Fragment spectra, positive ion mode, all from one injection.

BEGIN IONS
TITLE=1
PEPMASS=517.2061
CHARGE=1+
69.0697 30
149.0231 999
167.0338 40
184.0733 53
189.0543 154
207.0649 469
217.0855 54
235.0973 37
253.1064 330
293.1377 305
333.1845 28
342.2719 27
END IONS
The ion is C27H33O10+. (p = 0.92). Eluted at 16.5 min.
Fragment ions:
  m/z 149.0231 C8H5O3+
  m/z 189.0543 C11H9O3+
  m/z 207.0649 C11H11O4+
  m/z 217.0855 C13H13O3+
  m/z 253.1064 C13H17O5+
  m/z 293.1377 C16H21O5+

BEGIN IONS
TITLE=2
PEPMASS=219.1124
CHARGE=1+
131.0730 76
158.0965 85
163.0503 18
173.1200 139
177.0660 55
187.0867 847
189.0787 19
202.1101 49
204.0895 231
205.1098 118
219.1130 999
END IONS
C12H15N2O2+; most likely C12H14N2O2 as [M+H]+. No structure assigned. (p = 0.95). Eluted at 16.5 min.
Ranked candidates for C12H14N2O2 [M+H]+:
  2,2,4-trimethyl-6-nitro-1H-quinoline, CC1=CC(C)(C)Nc2ccc([N+](=O)[O-])cc21: 0.31
  2,2,4-trimethyl-7-nitro-1H-quinoline, CC1=CC(C)(C)Nc2cc([N+](=O)[O-])ccc21: 0.21
  1,3,3-trimethyl-2-methylidene-5-nitroindole, C=C1N(C)c2ccc([N+](=O)[O-])cc2C1(C)C: 0.06
  none of these: 0.42
Fragment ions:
  m/z 158.0965 C11H12N+ (loss of CH3NO2)
  m/z 177.0660 C9H9N2O2+ (loss of C3H6)
  m/z 187.0867 C11H11N2O+ (loss of CH4O)
  m/z 204.0895 C11H12N2O2+•
  m/z 219.1130 C12H15N2O2+ precursor

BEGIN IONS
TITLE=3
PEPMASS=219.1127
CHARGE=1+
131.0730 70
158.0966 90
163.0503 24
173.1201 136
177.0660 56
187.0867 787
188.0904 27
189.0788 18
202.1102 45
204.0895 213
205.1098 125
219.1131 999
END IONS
C12H15N2O2+; most likely C12H14N2O2 as [M+H]+. No structure assigned. (p = 0.95). Eluted at 16.5 min.
Ranked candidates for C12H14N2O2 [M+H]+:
  2,2,4-trimethyl-6-nitro-1H-quinoline, CC1=CC(C)(C)Nc2ccc([N+](=O)[O-])cc21: 0.31
  2,2,4-trimethyl-7-nitro-1H-quinoline, CC1=CC(C)(C)Nc2cc([N+](=O)[O-])ccc21: 0.21
  1,3,3-trimethyl-2-methylidene-5-nitroindole, C=C1N(C)c2ccc([N+](=O)[O-])cc2C1(C)C: 0.06
  none of these: 0.42
Fragment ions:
  m/z 158.0966 C11H12N+ (loss of CH3NO2)
  m/z 177.0660 C9H9N2O2+ (loss of C3H6)
  m/z 187.0867 C11H11N2O+ (loss of CH4O)
  m/z 204.0895 C11H12N2O2+•
  m/z 219.1131 C12H15N2O2+ precursor

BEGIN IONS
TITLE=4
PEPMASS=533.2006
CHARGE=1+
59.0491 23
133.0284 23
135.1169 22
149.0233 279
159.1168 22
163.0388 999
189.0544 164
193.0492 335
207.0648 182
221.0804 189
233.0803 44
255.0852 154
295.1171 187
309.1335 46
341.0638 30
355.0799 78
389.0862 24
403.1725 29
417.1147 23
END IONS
Precursor ion composition C27H33O11+; no structure assigned. Eluted at 16.5 min.
Fragment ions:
  m/z 149.0233 C8H5O3+
  m/z 163.0388 C9H7O3+
  m/z 189.0544 C11H9O3+
  m/z 193.0492 C10H9O4+
  m/z 207.0648 C11H11O4+
  m/z 221.0804 C12H13O4+
  m/z 233.0803 C13H13O4+
  m/z 255.0852 C12H15O6+
  m/z 295.1171 C15H19O6+
  m/z 309.1335 C16H21O6+
  m/z 355.0799 C19H15O7+

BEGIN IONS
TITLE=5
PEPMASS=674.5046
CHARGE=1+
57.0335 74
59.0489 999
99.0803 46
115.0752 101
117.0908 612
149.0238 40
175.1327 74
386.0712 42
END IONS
C33H68O12, seen as [M+NH4]+; assigned to PPG (11), CC(O)COC(C)COC(C)COC(C)COC(C)COC(C)COC(C)COC(C)COC(C)COC(C)COC(C)CO. (p = 0.94). Eluted at 16.6 min.
Ranked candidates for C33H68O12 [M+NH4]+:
  PPG (11), CC(O)COC(C)COC(C)COC(C)COC(C)COC(C)COC(C)COC(C)COC(C)COC(C)COC(C)CO: 0.94
  none of these: 0.06
Fragment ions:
  m/z 57.0335 C3H5O+
  m/z 59.0489 C3H7O+
  m/z 99.0803 C6H11O+
  m/z 115.0752 C6H11O2+
  m/z 117.0908 C6H13O2+
  m/z 149.0238 C8H5O3+
  m/z 175.1327 C9H19O3+

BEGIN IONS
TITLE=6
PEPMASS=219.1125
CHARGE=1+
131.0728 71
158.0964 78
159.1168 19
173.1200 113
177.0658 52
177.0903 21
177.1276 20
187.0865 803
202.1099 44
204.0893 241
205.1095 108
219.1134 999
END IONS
C12H15N2O2+; most likely C12H14N2O2 as [M+H]+. No structure assigned. (p = 0.95). Eluted at 16.7 min.
Ranked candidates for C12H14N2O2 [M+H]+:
  2,2,4-trimethyl-6-nitro-1H-quinoline, CC1=CC(C)(C)Nc2ccc([N+](=O)[O-])cc21: 0.31
  2,2,4-trimethyl-7-nitro-1H-quinoline, CC1=CC(C)(C)Nc2cc([N+](=O)[O-])ccc21: 0.21
  1,3,3-trimethyl-2-methylidene-5-nitroindole, C=C1N(C)c2ccc([N+](=O)[O-])cc2C1(C)C: 0.06
  none of these: 0.42
Fragment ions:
  m/z 158.0964 C11H12N+ (loss of CH3NO2)
  m/z 177.0658 C9H9N2O2+ (loss of C3H6)
  m/z 187.0865 C11H11N2O+ (loss of CH4O)
  m/z 204.0893 C11H12N2O2+•
  m/z 219.1134 C12H15N2O2+ precursor

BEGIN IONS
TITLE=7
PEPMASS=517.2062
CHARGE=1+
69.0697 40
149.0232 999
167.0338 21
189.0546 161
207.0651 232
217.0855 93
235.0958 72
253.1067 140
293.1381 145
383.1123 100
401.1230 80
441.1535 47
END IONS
Tentative composition C27H33O10+. (p = 0.81). Eluted at 16.7 min.
Fragment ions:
  m/z 69.0697 C5H9+
  m/z 149.0232 C8H5O3+
  m/z 189.0546 C11H9O3+
  m/z 207.0651 C11H11O4+
  m/z 217.0855 C13H13O3+
  m/z 235.0958 C13H15O4+
  m/z 253.1067 C13H17O5+
  m/z 293.1381 C16H21O5+
  m/z 383.1123 C21H19O7+
  m/z 401.1230 C21H21O8+
  m/z 441.1535 C24H25O8+ (loss of C3H8O2)

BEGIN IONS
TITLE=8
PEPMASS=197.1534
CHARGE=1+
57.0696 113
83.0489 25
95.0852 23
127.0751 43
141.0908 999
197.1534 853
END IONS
The ion is C12H21O2+. (p = 1.00). Eluted at 16.8 min.
Fragment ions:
  m/z 57.0696 C4H9+
  m/z 127.0751 C7H11O2+ (loss of C5H10)
  m/z 141.0908 C8H13O2+ (loss of C4H8)
  m/z 197.1534 C12H21O2+ precursor

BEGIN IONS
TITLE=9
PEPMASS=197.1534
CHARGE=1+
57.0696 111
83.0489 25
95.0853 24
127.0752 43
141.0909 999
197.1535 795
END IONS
The ion is C12H21O2+. (p = 1.00). Eluted at 16.8 min.
Fragment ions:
  m/z 57.0696 C4H9+
  m/z 127.0752 C7H11O2+ (loss of C5H10)
  m/z 141.0909 C8H13O2+ (loss of C4H8)
  m/z 197.1535 C12H21O2+ precursor

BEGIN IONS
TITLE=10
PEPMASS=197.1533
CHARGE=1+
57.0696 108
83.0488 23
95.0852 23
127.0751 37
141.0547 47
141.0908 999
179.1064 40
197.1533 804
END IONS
C12H21O2+; most likely C12H20O2 as [M+H]+. No structure assigned. (p = 0.90). Eluted at 16.9 min.
Fragment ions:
  m/z 57.0696 C4H9+
  m/z 141.0908 C8H13O2+ (loss of C4H8)
  m/z 197.1533 C12H21O2+ precursor

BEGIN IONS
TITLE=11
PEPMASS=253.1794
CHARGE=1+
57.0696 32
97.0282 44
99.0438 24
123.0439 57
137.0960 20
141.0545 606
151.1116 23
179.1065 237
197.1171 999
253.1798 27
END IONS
The ion is C15H25O3+. (p = 1.00). Eluted at 16.9 min.
Fragment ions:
  m/z 97.0282 C5H5O2+
  m/z 123.0439 C7H7O2+
  m/z 141.0545 C7H9O3+
  m/z 179.1065 C11H15O2+ (loss of C4H10O)
  m/z 197.1171 C11H17O3+ (loss of C4H8)
  m/z 253.1798 C15H25O3+ precursor

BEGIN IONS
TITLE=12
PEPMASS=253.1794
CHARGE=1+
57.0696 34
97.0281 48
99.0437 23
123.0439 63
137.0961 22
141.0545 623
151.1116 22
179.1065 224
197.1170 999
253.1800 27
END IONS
C15H25O3+; most likely C15H24O3 as [M+H]+. No structure assigned. (p = 0.95). Eluted at 17.0 min.
Ranked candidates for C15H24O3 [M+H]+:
  5,7-ditert-butyl-8-oxabicyclo[3.2.1]octane-3,6-dione, CC(C)(C)C1C(=O)C2(C(C)(C)C)CC(=O)CC1O2: 0.09
  CC(C)(C)CC(=O)C=CC=CC(=O)OC(C)(C)C (in silico): 0.04
  none of these: 0.87
Fragment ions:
  m/z 97.0281 C5H5O2+
  m/z 123.0439 C7H7O2+
  m/z 141.0545 C7H9O3+
  m/z 179.1065 C11H15O2+ (loss of C4H10O)
  m/z 197.1170 C11H17O3+ (loss of C4H8)
  m/z 253.1800 C15H25O3+ precursor

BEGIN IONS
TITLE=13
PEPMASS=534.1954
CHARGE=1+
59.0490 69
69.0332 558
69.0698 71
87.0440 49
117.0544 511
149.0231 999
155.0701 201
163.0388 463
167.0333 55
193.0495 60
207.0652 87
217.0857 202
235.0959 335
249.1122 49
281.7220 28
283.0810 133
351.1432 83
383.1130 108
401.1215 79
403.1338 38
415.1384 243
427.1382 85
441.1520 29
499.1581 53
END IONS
C26H32NO11+; most likely C26H28O11 as [M+NH4]+. No structure assigned. (p = 0.96). Eluted at 17.0 min.
Fragment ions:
  m/z 59.0490 C3H7O+
  m/z 69.0332 C4H5O+
  m/z 69.0698 C5H9+
  m/z 87.0440 C4H7O2+
  m/z 117.0544 C5H9O3+
  m/z 149.0231 C8H5O3+
  m/z 155.0701 C8H11O3+
  m/z 163.0388 C9H7O3+
  m/z 167.0333 C8H7O4+
  m/z 193.0495 C10H9O4+
  m/z 207.0652 C11H11O4+
  m/z 217.0857 C13H13O3+
  m/z 235.0959 C13H15O4+
  m/z 249.1122 C14H17O4+
  m/z 283.0810 C13H15O7+
  m/z 351.1432 C18H23O7+
  m/z 401.1215 C21H21O8+
  m/z 415.1384 C22H23O8+
  m/z 427.1382 C23H23O8+
  m/z 499.1581 C26H27O10+ (loss of H2O + NH3)

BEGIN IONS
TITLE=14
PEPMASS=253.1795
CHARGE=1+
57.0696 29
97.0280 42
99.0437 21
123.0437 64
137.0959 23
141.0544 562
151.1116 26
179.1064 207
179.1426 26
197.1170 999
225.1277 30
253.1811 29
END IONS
C15H25O3+; most likely C15H24O3 as [M+H]+. No structure assigned. (p = 0.94). Eluted at 17.1 min.
Ranked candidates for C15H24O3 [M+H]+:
  5,7-ditert-butyl-8-oxabicyclo[3.2.1]octane-3,6-dione, CC(C)(C)C1C(=O)C2(C(C)(C)C)CC(=O)CC1O2: 0.09
  CC(C)(C)CC(=O)C=CC=CC(=O)OC(C)(C)C (in silico): 0.04
  none of these: 0.87
Fragment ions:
  m/z 97.0280 C5H5O2+
  m/z 123.0437 C7H7O2+
  m/z 141.0544 C7H9O3+
  m/z 179.1064 C11H15O2+ (loss of C4H10O)
  m/z 197.1170 C11H17O3+ (loss of C4H8)
  m/z 253.1811 C15H25O3+ precursor

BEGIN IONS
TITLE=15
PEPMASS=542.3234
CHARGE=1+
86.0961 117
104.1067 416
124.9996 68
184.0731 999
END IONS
lysophosphatidylcholine; LPC 20:5; C28H48NO7P; [M+H]+. Double-bond position and branching are not determined. Eluted at 17.2 min.
Fragment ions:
  m/z 86.0961 C5H12N+
  m/z 104.1067 C5H14NO+
  m/z 124.9996 C2H6O4P+
  m/z 184.0731 C5H15NO4P+

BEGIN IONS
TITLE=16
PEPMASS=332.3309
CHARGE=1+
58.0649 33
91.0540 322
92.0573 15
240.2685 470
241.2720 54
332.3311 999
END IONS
[M]+ of C23H42N: Benzyl-dimethyl-tetradecylammonium, CCCCCCCCCCCCCC[N+](C)(C)Cc1ccccc1, or an isomer much like it. (p = 0.96). Eluted at 17.2 min.
Ranked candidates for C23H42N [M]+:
  Benzyl-dimethyl-tetradecylammonium, CCCCCCCCCCCCCC[N+](C)(C)Cc1ccccc1: 0.96
  none of these: 0.04
Fragment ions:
  m/z 58.0649 C3H8N+
  m/z 91.0540 C7H7+
  m/z 240.2685 C16H34N+ (loss of C7H8)
  m/z 332.3311 C23H42N+ precursor

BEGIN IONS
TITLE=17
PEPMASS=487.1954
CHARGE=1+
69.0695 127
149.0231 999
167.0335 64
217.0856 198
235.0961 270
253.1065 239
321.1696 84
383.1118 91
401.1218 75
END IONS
The ion is C26H31O9+. (p = 0.94). Eluted at 17.3 min.
Fragment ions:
  m/z 69.0695 C5H9+
  m/z 149.0231 C8H5O3+
  m/z 167.0335 C8H7O4+
  m/z 217.0856 C13H13O3+
  m/z 235.0961 C13H15O4+
  m/z 253.1065 C13H17O5+
  m/z 321.1696 C18H25O5+
  m/z 383.1118 C21H19O7+
  m/z 401.1218 C21H21O8+ (loss of C5H10O)

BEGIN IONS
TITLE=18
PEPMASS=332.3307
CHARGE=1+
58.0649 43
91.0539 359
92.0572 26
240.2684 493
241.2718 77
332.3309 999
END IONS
[M]+ of C23H42N: Benzyl-dimethyl-tetradecylammonium, CCCCCCCCCCCCCC[N+](C)(C)Cc1ccccc1, or an isomer much like it. (p = 0.97). Eluted at 17.4 min.
Ranked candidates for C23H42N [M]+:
  Benzyl-dimethyl-tetradecylammonium, CCCCCCCCCCCCCC[N+](C)(C)Cc1ccccc1: 0.97
  none of these: 0.03
Fragment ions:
  m/z 58.0649 C3H8N+
  m/z 91.0539 C7H7+
  m/z 240.2684 C16H34N+ (loss of C7H8)
  m/z 332.3309 C23H42N+ precursor

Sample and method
Source given for the study: environmental samples
MS platform: Q Exactive
Preparation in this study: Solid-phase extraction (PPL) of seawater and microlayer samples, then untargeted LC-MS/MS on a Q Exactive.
Extract: solid-phase extraction (PPL)
Material: dissolved organic matter
Setting: seaspray mesocosm
Title: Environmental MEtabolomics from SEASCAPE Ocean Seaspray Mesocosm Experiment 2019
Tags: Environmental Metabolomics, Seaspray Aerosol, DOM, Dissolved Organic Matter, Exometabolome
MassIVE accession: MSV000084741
